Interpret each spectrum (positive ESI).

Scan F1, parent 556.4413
89.0596: 52% (C4H9O2+); 95.0854: 8% (C7H11+); 101.0959: 13% (C6H13O+); 103.0387: 11% (C4H7O3+); 107.0853: 10% (C8H11+); 115.1115: 62% (C7H15O+);
117.0908: 37% (C6H13O2+); 121.1012: 7%; 133.0856: 39%; 173.1533: 100% (C10H21O2+); 177.1118: 14% (C8H17O4+); 231.1949: 11% (C13H27O3+);
371.2263: 11% (C16H35O9+); 447.3477: 7%
Result: C28H62NO9+; most likely C28H58O9 as [M+NH4]+. No structure assigned. Confidence 0.99. Elutes at 10.5 min.

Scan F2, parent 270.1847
172.1117: 6% (C12H14N+); 184.1116: 6% (C13H14N+); 200.1429: 20% (C14H18N+); 214.1586: 22% (C15H20N+); 242.1898: 100% (C17H24N+); 270.1844: 66% (C18H24NO+ precursor)
Result: C18H24NO+; most likely C18H23NO as [M+H]+. No structure assigned. Confidence 0.81. Elutes at 10.6 min.

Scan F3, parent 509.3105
81.0699: 11% (C6H9+); 83.0491: 12% (C5H7O+); 109.1010: 19% (C8H13+); 113.0594: 12% (C6H9O2+); 149.0958: 9% (C10H13O+); 153.0908: 9% (C9H13O2+);
299.1998: 11% (C20H27O2+); 369.2059: 13%; 395.2568: 12% (C26H35O3+); 405.2422: 11% (C27H33O3+); 413.2684: 14% (C26H37O4+); 423.2522: 38% (C27H35O4+);
441.2626: 100% (C27H37O5+); 459.2725: 27% (C27H39O6+)
Result: C28H45O8+; most likely C28H44O8 as [M+H]+. No structure assigned. Confidence 0.95. Elutes at 10.6 min.

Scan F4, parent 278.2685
81.0698: 11% (C6H9+); 85.1010: 22% (C6H13+); 89.0596: 63%; 95.0853: 12% (C7H11+); 107.0701: 100% (C4H11O3+); 109.1008: 11% (C8H13+);
121.1006: 4%; 123.1166: 4%; 161.1324: 4%; 261.2200: 9%; 261.2431: 16%
Result: C15H36NO3+; most likely C15H32O3 as [M+NH4]+. No structure assigned. Confidence 0.94. Elutes at 10.7 min.
Structure candidates for C15H32O3 [M+NH4]+, most likely first: 0.40 2-(2-undecoxyethoxy)ethanol, CCCCCCCCCCCOCCOCCO | 0.05 2-[2-(9-methyldecoxy)ethoxy]ethanol, CC(C)CCCCCCCCOCCOCCO | 0.55 something else

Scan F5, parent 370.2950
85.1011: 24% (C6H13+); 89.0596: 28%; 93.0698: 10% (C7H9+); 95.0854: 4% (C7H11+); 109.1009: 4%; 121.0646: 71% (C8H9O+);
133.0856: 19%; 139.0750: 8% (C8H11O2+); 147.0805: 4% (C10H11O+); 165.0908: 53% (C10H13O2+); 209.1165: 4%; 227.1274: 100% (C12H19O4+);
317.2477: 4%; 353.2672: 5% (C21H37O4+)
Result: C21H40NO4+; most likely C21H36O4 as [M+NH4]+. No structure assigned. Confidence 0.98. Elutes at 10.7 min.
Structure candidates for C21H36O4 [M+NH4]+, most likely first: 0.29 CCCCCCC(C)(C)c1ccc(OCCOCCOCCO)cc1 | 0.71 something else

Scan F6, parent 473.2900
81.0699: 86% (C6H9+); 93.0698: 58% (C7H9+); 95.0853: 69% (C7H11+); 105.0695: 55% (C8H9+); 107.0852: 80% (C8H11+); 109.1010: 100% (C8H13+);
119.0852: 71% (C9H11+); 121.1010: 60%; 133.1009: 55%; 135.1163: 48% (C10H15+); 145.1009: 53%; 147.1164: 44% (C11H15+);
159.1165: 51% (C12H15+); 455.3620: 55%
Result: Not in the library, but it fragments like Gamabufotalin (CC12CCC(O)CC1CCC1C2C(O)CC2(C)C(c3ccc(=O)oc3)CCC12O) offset by +70.0419 = +C4H6O. That gives C28H40O6 ([M+H]+). The formula is firmer than the structure. Elutes at 10.7 min.

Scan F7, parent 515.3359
81.0701: 9% (C6H9+); 93.0697: 7% (C7H9+); 95.0854: 9% (C7H11+); 105.0700: 7% (C8H9+); 107.0856: 10% (C8H11+); 109.1010: 14% (C8H13+);
133.1009: 10%; 357.2065: 9% (C22H29O4+); 367.1906: 10%; 423.2525: 12%; 441.2622: 17% (C27H37O5+); 459.2737: 64% (C27H39O6+);
497.3298: 11%; 515.3376: 100% (C31H47O6+ precursor)
Result: The ion is C31H47O6+. Confidence 0.97. Elutes at 10.7 min.
Structure candidates for C31H46O6 [M+H]+, most likely first: 0.07 CCC(C)C(=O)C1=C(O)C2(CC3C(CCC3(C)O)C(C)(O)C2)C(=O)C(CC=C(C)C)(CC=C(C)C)C1=O | 0.03 CC(C)=CCC1(CC=C(C)C)C(=O)C(C(=O)CC(C)C)=C(O)C2(CC3C(CCC3(C)O)C(C)(O)C2)C1=O | 0.90 something else

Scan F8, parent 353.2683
80.9480: 40%; 81.0185: 49% (CH5O4+); 81.0697: 60% (C6H9+); 90.9765: 47%; 93.0699: 52% (C7H9+); 95.0853: 100% (C7H11+);
107.0853: 67% (C8H11+); 109.1010: 83% (C8H13+); 119.0855: 40% (C9H11+); 121.1009: 75%; 133.1013: 47%; 137.1324: 38% (C10H17+);
195.1180: 55%; 317.2481: 57%
Result: C21H37O4+; most likely C21H36O4 as [M+H]+. No structure assigned. Confidence 0.86. Elutes at 10.7 min.

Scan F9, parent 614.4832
81.0700: 5% (C6H9+); 89.0596: 19% (C4H9O2+); 97.1011: 7% (C7H13+); 101.0958: 9% (C6H13O+); 107.0853: 5% (C8H11+); 115.1115: 56% (C7H15O+);
117.0907: 38% (C6H13O2+); 133.0857: 17%; 133.1010: 6%; 173.1533: 100% (C10H21O2+); 175.1323: 7% (C9H19O3+); 227.2003: 50% (C14H27O2+);
231.1949: 9% (C13H27O3+); 447.3445: 8%
Result: C31H68NO10+; most likely C31H64O10 as [M+NH4]+. No structure assigned. Confidence 0.94. Elutes at 10.7 min.
Structure candidates for C31H64O10 [M+NH4]+, most likely first: 0.43 CCCCOCC(C)OCC(C)OCC(C)OCC(C)OCC(C)OCC(C)OCC(C)OCC(C)OCC(C)O | 0.14 CCCCOC(C)COC(C)COC(C)COC(C)COC(C)COC(C)COC(C)COC(C)COC(C)CO | 0.43 something else

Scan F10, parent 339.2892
81.0699: 51% (C6H9+); 83.0855: 24% (C6H11+); 95.0853: 67% (C7H11+); 107.0852: 37% (C8H11+); 109.1010: 100% (C8H13+); 121.1011: 40%;
123.1166: 65% (C9H15+); 133.1008: 24%; 135.1165: 30% (C10H15+); 137.0957: 25% (C9H13O+); 137.1314: 26% (C10H17+); 149.1323: 31% (C11H17+);
151.1479: 39% (C11H19+); 321.2779: 77% (C21H37O2+)
Result: The ion is C21H39O3+. Confidence 0.99. Elutes at 10.8 min.

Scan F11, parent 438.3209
81.0698: 33% (C6H9+); 89.0596: 41%; 95.0854: 38% (C7H11+); 107.0852: 29% (C8H11+); 121.1010: 30%; 161.1322: 34% (C12H17+);
227.2000: 28% (C14H27O2+); 283.2410: 32%; 318.2779: 28% (C21H36NO+); 343.2631: 33% (C23H35O2+); 361.2728: 28% (C23H37O3+); 402.3000: 51% (C25H40NO3+);
420.3099: 100% (C25H42NO4+); 438.3220: 64% (C25H44NO5+ precursor)
Result: The ion is C25H44NO5+. Confidence 0.99. Elutes at 10.8 min.

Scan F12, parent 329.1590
81.0696: 27% (C6H9+); 95.0851: 37% (C7H11+); 107.0855: 26% (C8H11+); 109.1008: 27% (C8H13+); 119.0851: 30% (C9H11+); 121.1009: 29%;
127.0387: 34% (C6H7O3+); 129.0179: 100% (C5H5O4+); 139.0020: 31%; 145.1009: 31%; 157.0129: 55% (C6H5O5+); 157.1003: 32% (C12H13+);
159.1164: 30% (C12H15+); 185.0812: 28% (C9H13O4+)
Result: The ion is C16H25O7+. Confidence 0.97. Elutes at 10.8 min.

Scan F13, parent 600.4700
83.0855: 9% (C6H11+); 85.1011: 18% (C6H13+); 87.0438: 6% (C4H7O2+); 89.0596: 100% (C4H9O2+); 97.1011: 6% (C7H13+); 105.0696: 6%;
117.0907: 10% (C6H13O2+); 119.0854: 9%; 133.0856: 63%; 145.1008: 7%; 157.1010: 7%; 177.1119: 20% (C8H17O4+);
257.2468: 9% (C16H33O2+); 583.4399: 7% (C30H63O10+)
Result: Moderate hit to Polidocanol, CCCCCCCCCCCCOCCOCCOCCOCCOCCOCCOCCOCCOCCO; C30H62O10 as [M+NH4]+. The formula is firmer than the structure. Chain, branch and double-bond positions are not determined. Elutes at 10.8 min.

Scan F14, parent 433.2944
81.0698: 40% (C6H9+); 83.0490: 36% (C5H7O+); 93.0698: 27% (C7H9+); 95.0854: 47% (C7H11+); 97.0646: 26% (C6H9O+); 105.0695: 31% (C8H9+);
107.0853: 39% (C8H11+); 109.1009: 44% (C8H13+); 119.0852: 38% (C9H11+); 121.1010: 34%; 133.1010: 39%; 143.0702: 100% (C7H11O3+);
147.1164: 29% (C11H15+); 159.1166: 32% (C12H15+)
Result: The ion is C26H41O5+. Confidence 1.00. Elutes at 10.8 min.

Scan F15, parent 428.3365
81.0699: 38% (C6H9+); 83.0855: 29% (C6H11+); 95.0854: 44% (C7H11+); 97.1009: 25% (C7H13+); 107.0853: 26% (C8H11+); 109.1010: 38% (C8H13+);
121.1009: 23%; 123.1165: 21% (C9H15+); 135.1166: 21% (C10H15+); 271.1534: 23% (C14H23O5+); 319.2986: 55% (C22H39O+); 336.3250: 34% (C22H42NO+);
347.2573: 100% (C22H35O3+); 379.2833: 47% (C23H39O4+)
Result: The ion is C24H46NO5+. Confidence 1.00. Elutes at 10.9 min.

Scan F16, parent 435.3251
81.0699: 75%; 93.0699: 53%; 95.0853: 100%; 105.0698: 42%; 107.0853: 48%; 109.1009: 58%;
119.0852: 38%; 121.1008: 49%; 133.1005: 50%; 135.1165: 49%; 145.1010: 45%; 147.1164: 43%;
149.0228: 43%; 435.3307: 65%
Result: No annotation. Elutes at 10.9 min.

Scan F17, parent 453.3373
81.0699: 69% (C6H9+); 93.0697: 57% (C7H9+); 95.0854: 100% (C7H11+); 97.0645: 42% (C6H9O+); 105.0697: 54% (C8H9+); 107.0853: 69% (C8H11+);
109.1009: 88% (C8H13+); 119.0855: 63% (C9H11+); 121.1010: 69%; 131.0855: 46% (C10H11+); 133.1009: 62%; 145.1010: 57%;
147.1163: 52% (C11H15+); 149.0957: 44% (C10H13O+)
Result: The ion is C30H45O3+. Confidence 1.00. Elutes at 10.9 min.

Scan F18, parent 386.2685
112.1119: 13% (C7H14N+); 119.0854: 6% (C9H11+); 133.1009: 6%; 138.1275: 45% (C9H16N+); 145.1009: 8%; 147.1165: 6% (C11H15+);
161.0959: 10% (C11H13O+); 173.0960: 6% (C12H13O+); 180.1379: 7% (C11H18NO+); 196.1692: 21% (C12H22NO+); 208.1693: 39% (C13H22NO+); 350.2474: 12% (C24H32NO+);
368.2579: 100% (C24H34NO2+); 386.2679: 13% (C24H36NO3+ precursor)
Result: The ion is C24H36NO3+. Confidence 1.00. Elutes at 10.9 min.

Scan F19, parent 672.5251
101.0961: 10% (C6H13O+); 104.1068: 6%; 105.0695: 4% (C8H9+); 107.0852: 4%; 115.0752: 4% (C6H11O2+); 115.1116: 62% (C7H15O+);
117.0908: 41% (C6H13O2+); 119.0855: 4%; 133.1009: 5%; 145.1008: 4%; 173.1534: 100% (C10H21O2+); 175.1327: 9% (C9H19O3+);
231.1949: 11% (C13H27O3+); 447.3464: 8%
Result: C34H74NO11+; most likely C34H70O11 as [M+NH4]+. No structure assigned. Likely class: Organooxygen compounds. Confidence 0.94. Elutes at 10.9 min.
Structure candidates for C34H70O11 [M+NH4]+, most likely first: 0.15 CCCCOC(C)COC(C)COC(C)COC(C)COC(C)COC(C)COC(C)COC(C)COC(C)COC(C)CO | 0.12 CCCCOCC(C)OCC(C)OCC(C)OCC(C)OCC(C)OCC(C)OCC(C)OCC(C)OCC(C)OCC(C)O (in silico) | 0.73 something else

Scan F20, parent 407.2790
81.0699: 5% (C6H9+); 91.0541: 5% (C7H7+); 95.0853: 4%; 107.0853: 3%; 109.1010: 4% (C8H13+); 111.1166: 6% (C8H15+);
129.1271: 3%; 149.0231: 100% (C8H5O3+); 167.0336: 12% (C8H7O4+); 167.0852: 11% (C13H11+)
Result: The ion is C24H39O5+. Confidence 0.96. Elutes at 10.9 min.

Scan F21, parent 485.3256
107.0855: 24% (C8H11+); 243.1373: 63% (C16H19O2+); 271.1317: 21% (C17H19O3+); 299.1263: 48% (C18H19O4+); 299.1995: 28% (C20H27O2+); 309.1842: 43% (C21H25O2+);
311.1994: 37% (C21H27O2+); 327.1947: 93% (C21H27O3+); 341.2471: 42% (C23H33O2+); 355.1904: 100% (C22H27O4+); 355.2614: 69% (C24H35O2+); 367.2625: 25% (C25H35O2+);
411.2534: 40% (C26H35O4+); 485.3262: 54% (C30H45O5+ precursor)
Result: The ion is C30H45O5+. Confidence 0.99. Elutes at 10.9 min.

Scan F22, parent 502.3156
93.0698: 9% (C7H9+); 112.1119: 100% (C7H14N+); 138.0911: 16% (C8H12NO+); 154.1223: 56% (C9H16NO+); 164.1431: 9% (C11H18N+); 180.1016: 28% (C10H14NO2+);
198.1120: 34% (C10H16NO3+); 380.2942: 7% (C26H38NO+); 398.3045: 18% (C26H40NO2+); 416.3149: 20% (C26H42NO3+); 440.3152: 15% (C28H42NO3+); 458.3255: 13% (C28H44NO4+);
484.3041: 6% (C29H42NO5+); 502.3143: 26% (C29H44NO6+ precursor)
Result: The ion is C29H44NO6+. Confidence 0.97. Elutes at 11.0 min.

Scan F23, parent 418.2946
81.0699: 21% (C6H9+); 93.0697: 17% (C7H9+); 95.0490: 20% (C6H7O+); 95.0854: 24% (C7H11+); 107.0853: 15% (C8H11+); 109.1009: 16% (C8H13+);
119.0855: 17% (C9H11+); 121.1009: 20%; 151.1115: 26% (C10H15O+); 163.1115: 15% (C11H15O+); 262.1797: 25% (C16H24NO2+); 382.2736: 20% (C25H36NO2+);
400.2838: 100% (C25H38NO3+); 418.2941: 87% (C25H40NO4+ precursor)
Result: The ion is C25H40NO4+. Confidence 1.00. Elutes at 11.0 min.

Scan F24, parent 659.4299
105.0697: 8% (C8H9+); 107.0853: 9% (C8H11+); 109.1010: 100% (C8H13+); 119.0853: 15% (C9H11+); 133.1008: 10%; 135.0801: 12% (C9H11O+);
145.1009: 9%; 147.0801: 14% (C10H11O+); 149.0958: 12% (C10H13O+); 157.1009: 12% (C12H13+); 159.0802: 8% (C11H11O+); 161.0958: 8% (C11H13O+);
195.1163: 8% (C15H15+); 213.1269: 9% (C15H17O+)
Result: [M+H]+ of Fucoxanthin (C42H58O6); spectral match. CC(=O)OC1CC(C)(C)C(=C=CC(C)=CC=CC(C)=CC=CC=C(C)C=CC=C(C)C(=O)CC23OC2(C)CC(O)CC3(C)C)C(C)(O)C1. Elutes at 11.0 min.

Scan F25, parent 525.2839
133.0645: 3%; 147.0801: 25% (C10H11O+); 159.0802: 4% (C11H11O+); 161.0594: 20% (C10H9O2+); 173.0958: 3%; 175.0750: 28% (C11H11O2+);
189.1269: 13% (C13H17O+); 199.1112: 11% (C14H15O+); 217.1220: 100% (C14H17O2+)
Result: Formula only (level 4): C31H40O7, [M+H]+. Elutes at 11.0 min.

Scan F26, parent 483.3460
89.0596: 3%; 199.0749: 40% (C13H11O2+); 213.0906: 8% (C14H13O2+); 241.0855: 100% (C15H13O3+); 255.1374: 7% (C17H19O2+); 259.0959: 39% (C15H15O4+);
297.1475: 20% (C19H21O3+); 315.1581: 6% (C19H23O4+)
Result: Ion formula probably C31H47O4+. Confidence 0.90. Elutes at 11.0 min.

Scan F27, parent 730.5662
81.0699: 3%; 97.1011: 3%; 101.0959: 10% (C6H13O+); 115.0753: 3%; 115.1115: 57% (C7H15O+); 117.0908: 36% (C6H13O2+);
173.1532: 100% (C10H21O2+); 175.1325: 8% (C9H19O3+); 184.0722: 5%; 231.1948: 8% (C13H27O3+); 233.1748: 3%; 447.3451: 6%;
730.5637: 20% (C37H80NO12+ precursor)
Result: C37H80NO12+; most likely C37H76O12 as [M+NH4]+. No structure assigned. Confidence 0.91. Elutes at 11.1 min.
Structure candidates for C37H76O12 [M+NH4]+, most likely first: 0.38 CCCCOCC(C)OCC(C)OCC(C)OCC(C)OCC(C)OCC(C)OCC(C)OCC(C)OCC(C)OCC(C)OCC(C)O | 0.13 CCCCOC(C)COC(C)COC(C)COC(C)COC(C)COC(C)COC(C)COC(C)COC(C)COC(C)COC(C)CO | 0.03 CCCCOCCCOCCCOCCCOCCCOCCCOCCCOCCCOCCCOCCCOCCCOCCCO | 0.46 something else

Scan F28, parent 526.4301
76.0394: 13%; 81.0697: 6% (C6H9+); 83.0855: 6% (C6H11+); 85.1011: 16% (C6H13+); 89.0596: 100%; 95.0853: 7% (C7H11+);
133.0856: 66%; 177.1117: 17%; 227.2003: 33% (C14H27O2+); 271.2613: 6%; 284.2220: 7% (C16H30NO3+); 315.2892: 7%;
327.2011: 13% (C14H31O8+); 509.4038: 14% (C27H57O8+)
Result: C27H60NO8+; most likely C27H56O8 as [M+NH4]+. No structure assigned. Confidence 0.91. Elutes at 11.1 min.
Structure candidates for C27H56O8 [M+NH4]+, most likely first: 0.45 CCCCCCCCCCCCCOCCOCCOCCOCCOCCOCCOCCO | 0.06 CC(C)CCCCCCCCCCOCCOCCOCCOCCOCCOCCOCCO | 0.49 something else

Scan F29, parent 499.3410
81.0698: 86% (C6H9+); 89.0594: 31%; 93.0698: 67% (C7H9+); 95.0854: 94% (C7H11+); 105.0699: 59% (C8H9+); 107.0855: 100% (C8H11+);
109.1009: 64% (C8H13+); 119.0851: 58% (C9H11+); 121.1014: 61%; 123.1169: 53% (C9H15+); 133.1012: 62%; 135.1162: 33% (C10H15+);
145.1007: 80%; 161.0961: 33% (C11H13O+)
Result: The ion is C31H47O5+. Confidence 0.97. Elutes at 11.1 min.
Structure candidates for C31H46O5 [M+H]+, most likely first: 0.15 CCC(C)C(=O)C12C(=O)C3(CC=C(C)C)OC1(O)C(CC=C(C)C)(CC(CC=C(C)C)C2(C)C)C3=O | 0.07 CC(C)=CC=C1OC(=O)C2(C)CC(CC=C(C)C)C(C)(CCC=C(C)C)C(C(=O)C(C)C)C(=O)C12O | 0.06 CC(=O)OC1CCC2(C)C(CCC3(C)C2C(=O)C=C2C4C(C)CCCC4(C)CCC23C)C1(C)C(=O)O | 0.04 CC(C)=CCC1=C2OC(C(C)(C)O)CCC3(C)C(CC=C(C)C)CC(C)(C1=O)C(=O)C23C(=O)C(C)C | 0.04 CC(=O)OC1CC2(C)C(CC=C3C4(C)CCC(O)C(C)C4CCC32C)C1=C(CCC=C(C)C)C(=O)O | 0.64 something else

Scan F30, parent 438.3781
83.0855: 3%; 85.1011: 16% (C6H13+); 89.0596: 100%; 97.1010: 4%; 133.0856: 60%; 151.0962: 5% (C6H15O4+);
177.1118: 13%; 195.1221: 4% (C8H19O5+); 227.2003: 4% (C14H27O2+); 239.1484: 30% (C10H23O6+); 271.2622: 5%; 421.3515: 27% (C23H49O6+)
Result: C23H52NO6+; most likely C23H48O6 as [M+NH4]+. No structure assigned. Confidence 0.99. Elutes at 11.1 min.
Structure candidates for C23H48O6 [M+NH4]+, most likely first: 0.30 2-[2-[2-[2-(2-tridecoxyethoxy)ethoxy]ethoxy]ethoxy]ethanol, CCCCCCCCCCCCCOCCOCCOCCOCCOCCO | 0.70 something else
